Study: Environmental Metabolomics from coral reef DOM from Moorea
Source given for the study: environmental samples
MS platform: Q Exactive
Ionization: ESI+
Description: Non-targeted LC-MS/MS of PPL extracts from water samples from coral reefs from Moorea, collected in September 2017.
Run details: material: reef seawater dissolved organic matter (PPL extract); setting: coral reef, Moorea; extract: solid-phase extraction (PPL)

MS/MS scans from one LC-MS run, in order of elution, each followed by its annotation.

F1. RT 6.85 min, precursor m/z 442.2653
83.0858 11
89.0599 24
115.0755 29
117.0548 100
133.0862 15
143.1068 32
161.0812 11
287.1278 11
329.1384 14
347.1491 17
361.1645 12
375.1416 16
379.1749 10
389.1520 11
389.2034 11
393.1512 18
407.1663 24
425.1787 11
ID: Likely formula C19H36O10 ([M+NH4]+, ion C19H40NO10+). (p = 0.97).
Peak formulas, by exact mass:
  161.0812: C7H13O4+
  143.1068: C8H15O2+
  133.0862: C6H13O3+
  117.0548: C5H9O3+
  115.0755: C6H11O2+
  89.0599: C4H9O2+
  83.0858: C6H11+

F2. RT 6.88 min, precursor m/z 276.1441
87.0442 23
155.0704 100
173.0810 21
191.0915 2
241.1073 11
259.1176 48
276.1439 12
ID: Composition C12H22NO6+; not identified further. (p = 1.00).
Peak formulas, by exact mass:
  276.1439: C12H22NO6+ (precursor)
  259.1176: C12H19O6+ (loss of NH3)
  241.1073: C12H17O5+ (loss of H2O + NH3)
  173.0810: C8H13O4+
  155.0704: C8H11O3+
  87.0442: C4H7O2+

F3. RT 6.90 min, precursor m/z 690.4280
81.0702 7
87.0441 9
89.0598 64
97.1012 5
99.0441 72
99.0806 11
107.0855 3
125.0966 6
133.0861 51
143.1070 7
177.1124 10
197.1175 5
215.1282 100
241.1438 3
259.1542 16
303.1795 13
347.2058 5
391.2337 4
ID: Likely formula C31H60O15 ([M+NH4]+, ion C31H64NO15+). (p = 0.93).
Possible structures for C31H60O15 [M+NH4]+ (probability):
  O=C(O)CCCCCCCC(=O)OCCOCCOCCOCCOCCOCCOCCOCCOCCOCCOCCO (in silico) 0.20
  not listed 0.80
Peak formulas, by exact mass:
  347.2058: C17H31O7+
  303.1795: C15H27O6+
  259.1542: C13H23O5+
  215.1282: C11H19O4+
  197.1175: C11H17O3+
  177.1124: C8H17O4+
  143.1070: C8H15O2+
  133.0861: C6H13O3+
  125.0966: C8H13O+
  99.0806: C6H11O+
  99.0441: C5H7O2+
  97.1012: C7H13+
  89.0598: C4H9O2+
  87.0441: C4H7O2+
  81.0702: C6H9+

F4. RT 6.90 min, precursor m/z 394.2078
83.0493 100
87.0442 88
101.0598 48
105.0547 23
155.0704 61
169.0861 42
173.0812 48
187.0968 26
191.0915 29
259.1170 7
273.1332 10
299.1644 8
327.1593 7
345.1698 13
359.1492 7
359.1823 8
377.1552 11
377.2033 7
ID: Likely formula C17H28O9 ([M+NH4]+, ion C17H32NO9+). Likely class: Carboxylic acids and derivatives. (p = 0.98).
Possible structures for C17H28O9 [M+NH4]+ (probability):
  CCC(O)CC(=O)OC(C)CC(=O)OC(C)CC(=O)OC(C)CC(=O)O (in silico) 0.09
  COC(=O)CC(C)OC(=O)CC(C)OC(=O)CC(C)OC(=O)CC(C)O (in silico) 0.03
  not listed 0.88
Peak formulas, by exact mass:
  273.1332: C13H21O6+
  259.1170: C12H19O6+
  191.0915: C8H15O5+
  187.0968: C9H15O4+
  173.0812: C8H13O4+
  169.0861: C9H13O3+
  155.0704: C8H11O3+
  105.0547: C4H9O3+
  101.0598: C5H9O2+
  87.0442: C4H7O2+
  83.0493: C5H7O+

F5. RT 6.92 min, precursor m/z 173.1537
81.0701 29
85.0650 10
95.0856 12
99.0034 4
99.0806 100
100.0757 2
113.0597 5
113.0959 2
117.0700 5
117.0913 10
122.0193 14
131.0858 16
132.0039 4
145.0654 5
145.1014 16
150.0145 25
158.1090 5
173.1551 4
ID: Likely formula C10H20O2 ([M+H]+, ion C10H21O2+). (p = 0.97).
Peak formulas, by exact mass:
  173.1551: C10H21O2+ (precursor)
  117.0913: C6H13O2+ (loss of C4H8)
  99.0806: C6H11O+ (loss of C4H10O)
  95.0856: C7H11+ (loss of C3H10O2)
  85.0650: C5H9O+ (loss of C5H12O)
  81.0701: C6H9+ (loss of C4H12O2)

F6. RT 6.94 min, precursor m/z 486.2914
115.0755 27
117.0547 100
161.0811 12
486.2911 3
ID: Likely formula C21H40O11 ([M+NH4]+, ion C21H44NO11+). Likely class: Carboxylic acids and derivatives. (p = 0.96).
Possible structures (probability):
  C=COCCOCCOCCOCCOCCOCCOCCOCCOCC(=O)OC as [M+NH4]+ 0.50
  COC(=O)COCCOCCOCCOCCOCCOCCOCCOCCOCCN as [M+H]+ 0.05
  not listed 0.45
Peak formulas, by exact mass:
  486.2911: C21H44NO11+ (precursor)
  161.0811: C7H13O4+
  117.0547: C5H9O3+
  115.0755: C6H11O2+

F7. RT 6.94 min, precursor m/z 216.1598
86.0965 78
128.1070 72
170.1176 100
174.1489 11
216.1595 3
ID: Best structure, with high confidence: Ethyl 3-(N-butylacetamido)propionate, CCCCN(CCC(=O)OCC)C(C)=O (C11H21NO3, [M+H]+). Likely class: Carboxylic acids and derivatives. (p = 0.96).
Possible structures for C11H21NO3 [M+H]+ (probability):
  Ethyl 3-(N-butylacetamido)propionate, CCCCN(CCC(=O)OCC)C(C)=O 0.96
  not listed 0.04
Peak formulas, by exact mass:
  216.1595: C11H22NO3+ (precursor)
  174.1489: C9H20NO2+ (loss of C2H2O)
  170.1176: C9H16NO2+ (loss of C2H6O)
  128.1070: C7H14NO+ (*CN(CCCC)C(C)=O)
  86.0965: C5H12N+

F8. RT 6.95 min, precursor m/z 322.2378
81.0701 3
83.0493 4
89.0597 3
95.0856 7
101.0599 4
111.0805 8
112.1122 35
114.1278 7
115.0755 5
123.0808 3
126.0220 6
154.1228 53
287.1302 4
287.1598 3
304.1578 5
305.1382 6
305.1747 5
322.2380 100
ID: Composition C19H32NO3+; not identified further. (p = 0.97).
Peak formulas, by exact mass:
  322.2380: C19H32NO3+ (precursor)
  154.1228: C9H16NO+
  123.0808: C8H11O+
  115.0755: C6H11O2+
  114.1278: C7H16N+
  112.1122: C7H14N+
  111.0805: C7H11O+
  101.0599: C5H9O2+
  95.0856: C7H11+
  83.0493: C5H7O+
  81.0701: C6H9+

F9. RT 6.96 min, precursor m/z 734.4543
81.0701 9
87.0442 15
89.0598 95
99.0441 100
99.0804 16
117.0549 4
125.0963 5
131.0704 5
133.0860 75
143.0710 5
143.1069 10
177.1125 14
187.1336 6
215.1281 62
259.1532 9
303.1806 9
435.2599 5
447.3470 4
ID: Likely formula C33H64O16 ([M+NH4]+, ion C33H68NO16+). (p = 0.97).
Peak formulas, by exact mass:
  303.1806: C15H27O6+
  259.1532: C13H23O5+
  215.1281: C11H19O4+
  187.1336: C10H19O3+
  177.1125: C8H17O4+
  143.1069: C8H15O2+
  143.0710: C7H11O3+
  133.0860: C6H13O3+
  131.0704: C6H11O3+
  125.0963: C8H13O+
  117.0549: C5H9O3+
  99.0804: C6H11O+
  99.0441: C5H7O2+
  89.0598: C4H9O2+
  87.0442: C4H7O2+
  81.0701: C6H9+

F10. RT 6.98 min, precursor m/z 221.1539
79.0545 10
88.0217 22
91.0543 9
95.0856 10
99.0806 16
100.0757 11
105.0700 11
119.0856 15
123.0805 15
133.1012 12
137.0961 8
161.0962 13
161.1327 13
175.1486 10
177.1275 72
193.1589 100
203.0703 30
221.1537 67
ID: Composition C14H21O2+; not identified further. (p = 1.00).
Peak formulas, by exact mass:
  221.1537: C14H21O2+ (precursor)
  193.1589: C13H21O+ (loss of CO)
  177.1275: C12H17O+ (loss of C2H4O)
  175.1486: C13H19+ (loss of CH2O2)
  161.1327: C12H17+ (loss of C2H4O2)
  161.0962: C11H13O+ (loss of C3H8O)
  137.0961: C9H13O+ (loss of C5H8O)
  133.1012: C10H13+ (loss of C4H8O2)
  123.0805: C8H11O+ (loss of C6H10O)
  119.0856: C9H11+
  105.0700: C8H9+
  99.0806: C6H11O+
  95.0856: C7H11+
  91.0543: C7H7+
  79.0545: C6H7+

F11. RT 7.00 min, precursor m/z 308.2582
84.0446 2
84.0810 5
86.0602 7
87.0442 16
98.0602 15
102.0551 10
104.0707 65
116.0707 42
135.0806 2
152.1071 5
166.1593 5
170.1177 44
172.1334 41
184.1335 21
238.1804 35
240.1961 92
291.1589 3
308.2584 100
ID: Composition C19H34NO2+; not identified further. (p = 1.00).
Peak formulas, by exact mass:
  308.2584: C19H34NO2+ (precursor)
  240.1961: C14H26NO2+ (loss of C5H8)
  238.1804: C14H24NO2+ (loss of C5H10)
  184.1335: C10H18NO2+
  172.1334: C9H18NO2+
  170.1177: C9H16NO2+
  166.1593: C11H20N+
  152.1071: C9H14NO+
  116.0707: C5H10NO2+
  104.0707: C4H10NO2+
  102.0551: C4H8NO2+
  98.0602: C5H8NO+
  87.0442: C4H7O2+
  86.0602: C4H8NO+
  84.0810: C5H10N+

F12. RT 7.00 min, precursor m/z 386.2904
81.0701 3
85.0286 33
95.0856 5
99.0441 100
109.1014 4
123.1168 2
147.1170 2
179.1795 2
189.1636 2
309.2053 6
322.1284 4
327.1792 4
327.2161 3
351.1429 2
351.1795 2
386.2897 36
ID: Composition C21H40NO5+; not identified further. (p = 0.99).
Peak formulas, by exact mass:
  386.2897: C21H40NO5+ (precursor)
  309.2053: C18H29O4+ (loss of C3H11NO)
  99.0441: C5H7O2+
  95.0856: C7H11+
  85.0286: C4H5O2+

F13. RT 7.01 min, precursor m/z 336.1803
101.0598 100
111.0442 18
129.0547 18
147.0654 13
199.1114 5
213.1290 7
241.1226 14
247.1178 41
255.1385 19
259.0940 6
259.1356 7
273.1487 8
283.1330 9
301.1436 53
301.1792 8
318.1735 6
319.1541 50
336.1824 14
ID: Composition C18H26NO5+; not identified further. (p = 1.00).
Peak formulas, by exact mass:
  336.1824: C18H26NO5+ (precursor)
  319.1541: C18H23O5+ (loss of NH3)
  301.1436: C18H21O4+ (loss of H2O + NH3)
  283.1330: C18H19O3+ (loss of 2 H2O + NH3)
  273.1487: C17H21O3+ (loss of CH5NO2)
  255.1385: C17H19O2+ (loss of CH7NO3)
  241.1226: C16H17O2+ (loss of C2H9NO3)
  199.1114: C14H15O+
  147.0654: C6H11O4+
  129.0547: C6H9O3+
  111.0442: C6H7O2+
  101.0598: C5H9O2+

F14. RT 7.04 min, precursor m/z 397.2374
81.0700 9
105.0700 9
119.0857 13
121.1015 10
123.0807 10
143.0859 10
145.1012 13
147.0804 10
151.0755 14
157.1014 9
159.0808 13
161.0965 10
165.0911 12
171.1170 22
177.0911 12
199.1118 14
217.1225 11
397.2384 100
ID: Composition C25H33O4+; not identified further. Likely class: Prenol lipids. (p = 1.00).
Peak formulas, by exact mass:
  397.2384: C25H33O4+ (precursor)
  217.1225: C14H17O2+
  199.1118: C14H15O+
  177.0911: C11H13O2+
  171.1170: C13H15+
  165.0911: C10H13O2+
  161.0965: C11H13O+
  159.0808: C11H11O+
  157.1014: C12H13+
  151.0755: C9H11O2+
  147.0804: C10H11O+
  145.1012: C11H13+
  143.0859: C11H11+
  123.0807: C8H11O+
  121.1015: C9H13+
  119.0857: C9H11+
  105.0700: C8H9+
  81.0700: C6H9+

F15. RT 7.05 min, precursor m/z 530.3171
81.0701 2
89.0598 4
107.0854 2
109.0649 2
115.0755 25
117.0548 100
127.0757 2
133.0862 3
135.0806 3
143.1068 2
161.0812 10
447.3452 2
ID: Likely formula C23H44O12 ([M+NH4]+, ion C23H48NO12+). Likely class: Carboxylic acids and derivatives. (p = 0.95).
Possible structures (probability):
  C=COCCOCCOCCOCCOCCOCCOCCOCCOCCOCC(=O)OC as [M+NH4]+ 0.39
  COC(=O)COCCOCCOCCOCCOCCOCCOCCOCCOCCOCCN as [M+H]+ 0.03
  COC(=O)COCCOCCOCCOCCOCCOCCOCCOCC(=O)OC(C)(C)C as [M+NH4]+ 0.03
  not listed 0.55
Peak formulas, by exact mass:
  161.0812: C7H13O4+
  117.0548: C5H9O3+
  115.0755: C6H11O2+
  89.0598: C4H9O2+

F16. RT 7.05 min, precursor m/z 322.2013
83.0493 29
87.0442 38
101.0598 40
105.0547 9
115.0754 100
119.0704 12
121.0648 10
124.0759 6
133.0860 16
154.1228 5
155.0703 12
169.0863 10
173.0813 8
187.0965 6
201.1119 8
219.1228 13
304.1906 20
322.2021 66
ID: Composition C18H28NO4+; not identified further. (p = 1.00).
Peak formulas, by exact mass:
  322.2021: C18H28NO4+ (precursor)
  304.1906: C18H26NO3+ (loss of H2O)
  201.1119: C10H17O4+
  187.0965: C9H15O4+
  173.0813: C8H13O4+
  169.0863: C9H13O3+
  155.0703: C8H11O3+
  154.1228: C9H16NO+
  124.0759: C7H10NO+
  121.0648: C8H9O+
  119.0704: C5H11O3+
  115.0754: C6H11O2+
  105.0547: C4H9O3+
  101.0598: C5H9O2+
  87.0442: C4H7O2+
  83.0493: C5H7O+

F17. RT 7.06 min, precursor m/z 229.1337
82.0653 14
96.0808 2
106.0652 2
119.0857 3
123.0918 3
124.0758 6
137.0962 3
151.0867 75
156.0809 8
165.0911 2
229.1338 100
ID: Composition C14H17N2O+; not identified further. (p = 0.99).
Peak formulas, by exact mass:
  229.1338: C14H17N2O+ (precursor)
  156.0809: C11H10N+ (loss of C3H7NO)
  151.0867: C8H11N2O+ (loss of C6H6)
  124.0758: C7H10NO+
  119.0857: C9H11+
  82.0653: C5H8N+

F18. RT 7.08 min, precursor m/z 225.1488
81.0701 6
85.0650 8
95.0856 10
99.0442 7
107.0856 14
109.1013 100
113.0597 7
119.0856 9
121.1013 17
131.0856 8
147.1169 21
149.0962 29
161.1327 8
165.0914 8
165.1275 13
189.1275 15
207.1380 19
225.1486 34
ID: Likely formula C13H20O3 ([M+H]+, ion C13H21O3+). (p = 0.90).
Peak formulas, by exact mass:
  225.1486: C13H21O3+ (precursor)
  207.1380: C13H19O2+ (loss of H2O)
  189.1275: C13H17O+ (loss of 2 H2O)
  165.1275: C11H17O+ (loss of C2H4O2)
  165.0914: C10H13O2+ (loss of C3H8O)
  161.1327: C12H17+ (loss of CH2O2 + H2O)
  149.0962: C10H13O+ (loss of C3H8O2)
  147.1169: C11H15+ (loss of C2H6O3)
  131.0856: C10H11+ (loss of C3H10O3)
  121.1013: C9H13+
  119.0856: C9H11+
  113.0597: C6H9O2+
  109.1013: C8H13+
  107.0856: C8H11+
  99.0442: C5H7O2+
  95.0856: C7H11+
  85.0650: C5H9O+
  81.0701: C6H9+

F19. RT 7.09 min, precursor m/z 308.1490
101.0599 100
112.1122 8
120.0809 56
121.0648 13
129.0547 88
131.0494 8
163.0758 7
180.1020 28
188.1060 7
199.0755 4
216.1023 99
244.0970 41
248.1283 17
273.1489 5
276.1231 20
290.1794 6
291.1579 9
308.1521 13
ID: Likely formula C16H21NO5 ([M+H]+, ion C16H22NO5+). Likely class: Carboxylic acids and derivatives. (p = 0.97).
Possible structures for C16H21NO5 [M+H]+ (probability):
  COC(=O)CCCC(=O)NC(Cc1ccccc1)C(=O)OC (in silico) 0.13
  COC(=O)C(Cc1ccccc1)NC(=O)CCCCC(=O)O 0.03
  not listed 0.84
Peak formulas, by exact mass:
  308.1521: C16H22NO5+ (precursor)
  276.1231: C15H18NO4+ (loss of CH4O)
  248.1283: C14H18NO3+ (loss of C2H4O2)
  244.0970: C14H14NO3+ (loss of C2H8O2)
  216.1023: C13H14NO2+ (loss of C3H8O3)
  180.1020: C10H14NO2+
  163.0758: C10H11O2+
  131.0494: C9H7O+
  129.0547: C6H9O3+
  121.0648: C8H9O+
  120.0809: C8H10N+
  112.1122: C7H14N+
  101.0599: C5H9O2+

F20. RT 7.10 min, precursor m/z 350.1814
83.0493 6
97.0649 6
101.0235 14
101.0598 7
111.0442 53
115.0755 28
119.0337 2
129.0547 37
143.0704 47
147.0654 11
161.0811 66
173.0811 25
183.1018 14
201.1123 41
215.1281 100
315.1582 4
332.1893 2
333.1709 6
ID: Likely formula C15H24O8 ([M+NH4]+, ion C15H28NO8+). (p = 1.00).
Peak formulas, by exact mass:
  215.1281: C11H19O4+
  201.1123: C10H17O4+
  183.1018: C10H15O3+
  173.0811: C8H13O4+
  161.0811: C7H13O4+
  147.0654: C6H11O4+
  143.0704: C7H11O3+
  129.0547: C6H9O3+
  115.0755: C6H11O2+
  111.0442: C6H7O2+
  101.0598: C5H9O2+
  101.0235: C4H5O3+
  97.0649: C6H9O+
  83.0493: C5H7O+

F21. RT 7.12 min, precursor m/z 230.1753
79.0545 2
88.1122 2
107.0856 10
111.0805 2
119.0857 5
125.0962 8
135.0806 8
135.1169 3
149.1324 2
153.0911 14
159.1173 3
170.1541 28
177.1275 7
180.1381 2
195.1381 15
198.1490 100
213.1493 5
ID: Composition C12H24NO3+; not identified further. (p = 1.00).
Peak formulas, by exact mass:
  213.1493: C12H21O3+ (loss of NH3)
  198.1490: C11H20NO2+ (loss of CH4O)
  195.1381: C12H19O2+ (loss of H2O + NH3)
  177.1275: C12H17O+ (loss of 2 H2O + NH3)
  170.1541: C10H20NO+ (loss of C2H4O2)
  153.0911: C9H13O2+ (loss of C3H11NO)
  135.0806: C9H11O+ (loss of C3H13NO2)
  125.0962: C8H13O+
  119.0857: C9H11+
  107.0856: C8H11+

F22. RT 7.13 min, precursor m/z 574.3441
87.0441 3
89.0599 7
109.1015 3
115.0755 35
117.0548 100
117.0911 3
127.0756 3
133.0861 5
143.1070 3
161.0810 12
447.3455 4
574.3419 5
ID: Likely formula C25H48O13 ([M+NH4]+, ion C25H52NO13+). (p = 0.95).
Possible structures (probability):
  C=COCCOCCOCCOCCOCCOCCOCCOCCOCCOCCOCC(=O)OC as [M+NH4]+ 0.42
  CCCC(=O)OCCOCCOCCOCCOCCOCCOCCOCCOCCOCC(=O)OC as [M+NH4]+ 0.08
  C=COCCOCCOCCOCCOCCOCCOCCOCCOCCOCCOCCC(=O)O as [M+NH4]+ 0.08
  COC(=O)COCCOCCOCCOCCOCCOCCOCCOCCOCC(=O)OC(C)(C)C as [M+NH4]+ 0.04
  COC(=O)COCCOCCOCCOCCOCCOCCOCCOCCOCCOCCOCCN as [M+H]+ 0.04
  not listed 0.34
Peak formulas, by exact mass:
  574.3419: C25H52NO13+ (precursor)
  161.0810: C7H13O4+
  133.0861: C6H13O3+
  117.0548: C5H9O3+
  115.0755: C6H11O2+
  89.0599: C4H9O2+

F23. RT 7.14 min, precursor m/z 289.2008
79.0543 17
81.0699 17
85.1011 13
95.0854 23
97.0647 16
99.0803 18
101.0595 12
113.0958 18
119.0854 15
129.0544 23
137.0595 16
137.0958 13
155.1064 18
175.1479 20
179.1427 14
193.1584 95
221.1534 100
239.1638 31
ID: Likely formula C15H28O5 ([M+H]+, ion C15H29O5+). (p = 1.00).
Peak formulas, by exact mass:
  239.1638: C14H23O3+ (loss of CH6O2)
  221.1534: C14H21O2+ (loss of CH8O3)
  193.1584: C13H21O+ (loss of C2H8O4)
  179.1427: C12H19O+
  175.1479: C13H19+
  155.1064: C9H15O2+
  137.0958: C9H13O+
  137.0595: C8H9O2+
  129.0544: C6H9O3+
  119.0854: C9H11+
  113.0958: C7H13O+
  101.0595: C5H9O2+
  99.0803: C6H11O+
  97.0647: C6H9O+
  95.0854: C7H11+
  85.1011: C6H13+
  81.0699: C6H9+
  79.0543: C6H7+

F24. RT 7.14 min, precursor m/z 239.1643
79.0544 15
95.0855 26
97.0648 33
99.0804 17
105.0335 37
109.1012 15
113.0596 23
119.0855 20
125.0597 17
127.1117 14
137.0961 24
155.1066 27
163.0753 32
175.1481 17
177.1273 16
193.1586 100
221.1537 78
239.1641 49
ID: Composition C14H23O3+; not identified further. (p = 1.00).
Peak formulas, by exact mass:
  239.1641: C14H23O3+ (precursor)
  221.1537: C14H21O2+ (loss of H2O)
  193.1586: C13H21O+ (loss of CH2O2)
  177.1273: C12H17O+ (loss of C2H6O2)
  175.1481: C13H19+ (loss of CH2O2 + H2O)
  155.1066: C9H15O2+ (loss of C5H8O)
  137.0961: C9H13O+
  127.1117: C8H15O+
  125.0597: C7H9O2+
  119.0855: C9H11+
  113.0596: C6H9O2+
  109.1012: C8H13+
  105.0335: C7H5O+
  99.0804: C6H11O+
  97.0648: C6H9O+
  95.0855: C7H11+
  79.0544: C6H7+

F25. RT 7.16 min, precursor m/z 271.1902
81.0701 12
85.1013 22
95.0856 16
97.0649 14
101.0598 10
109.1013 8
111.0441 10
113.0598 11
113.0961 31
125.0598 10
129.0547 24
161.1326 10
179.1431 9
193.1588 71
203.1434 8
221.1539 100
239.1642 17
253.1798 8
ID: Likely formula C15H26O4 ([M+H]+, ion C15H27O4+). (p = 0.86).
Peak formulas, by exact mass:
  253.1798: C15H25O3+ (loss of H2O)
  239.1642: C14H23O3+ (loss of CH4O)
  221.1539: C14H21O2+ (loss of CH6O2)
  203.1434: C14H19O+ (loss of CH8O3)
  193.1588: C13H21O+ (loss of C2H6O3)
  179.1431: C12H19O+ (loss of C3H8O3)
  161.1326: C12H17+
  129.0547: C6H9O3+
  125.0598: C7H9O2+
  113.0961: C7H13O+
  113.0598: C6H9O2+
  111.0441: C6H7O2+
  109.1013: C8H13+
  101.0598: C5H9O2+
  97.0649: C6H9O+
  95.0856: C7H11+
  85.1013: C6H13+
  81.0701: C6H9+

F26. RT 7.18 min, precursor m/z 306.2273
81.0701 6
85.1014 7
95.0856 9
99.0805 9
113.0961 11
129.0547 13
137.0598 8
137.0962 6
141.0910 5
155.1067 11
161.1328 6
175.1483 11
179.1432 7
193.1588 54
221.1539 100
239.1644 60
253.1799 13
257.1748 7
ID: Likely formula C15H28O5 ([M+NH4]+, ion C15H32NO5+). (p = 0.96).
Peak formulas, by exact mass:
  257.1748: C14H25O4+ (loss of CH7NO)
  253.1799: C15H25O3+ (loss of 2 H2O + NH3)
  239.1644: C14H23O3+ (loss of CH9NO2)
  221.1539: C14H21O2+ (loss of CH11NO3)
  193.1588: C13H21O+
  179.1432: C12H19O+
  175.1483: C13H19+
  161.1328: C12H17+
  155.1067: C9H15O2+
  141.0910: C8H13O2+
  137.0962: C9H13O+
  137.0598: C8H9O2+
  129.0547: C6H9O3+
  113.0961: C7H13O+
  99.0805: C6H11O+
  95.0856: C7H11+
  85.1014: C6H13+
  81.0701: C6H9+

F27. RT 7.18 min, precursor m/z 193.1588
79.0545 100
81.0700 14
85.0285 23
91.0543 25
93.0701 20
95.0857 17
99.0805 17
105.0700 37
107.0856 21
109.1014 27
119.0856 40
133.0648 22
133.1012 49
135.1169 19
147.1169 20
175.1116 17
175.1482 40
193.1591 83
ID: Composition C13H21O+; not identified further. (p = 1.00).
Peak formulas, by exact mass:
  193.1591: C13H21O+ (precursor)
  175.1482: C13H19+ (loss of H2O)
  147.1169: C11H15+ (loss of C2H6O)
  135.1169: C10H15+ (loss of C3H6O)
  133.1012: C10H13+ (loss of C3H8O)
  119.0856: C9H11+ (loss of C4H10O)
  109.1014: C8H13+ (loss of C5H8O)
  107.0856: C8H11+ (loss of C5H10O)
  105.0700: C8H9+ (loss of C5H12O)
  99.0805: C6H11O+ (loss of C7H10)
  95.0857: C7H11+ (loss of C6H10O)
  93.0701: C7H9+
  91.0543: C7H7+
  81.0700: C6H9+
  79.0545: C6H7+

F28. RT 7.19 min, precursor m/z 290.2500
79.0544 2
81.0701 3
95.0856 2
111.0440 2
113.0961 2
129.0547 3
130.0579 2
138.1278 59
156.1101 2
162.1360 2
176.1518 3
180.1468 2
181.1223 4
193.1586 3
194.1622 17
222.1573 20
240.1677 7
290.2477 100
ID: Unknown.

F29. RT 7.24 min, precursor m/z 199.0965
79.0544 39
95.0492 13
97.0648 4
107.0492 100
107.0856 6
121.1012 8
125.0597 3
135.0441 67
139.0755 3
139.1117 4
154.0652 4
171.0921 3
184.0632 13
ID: No confident match or formula.
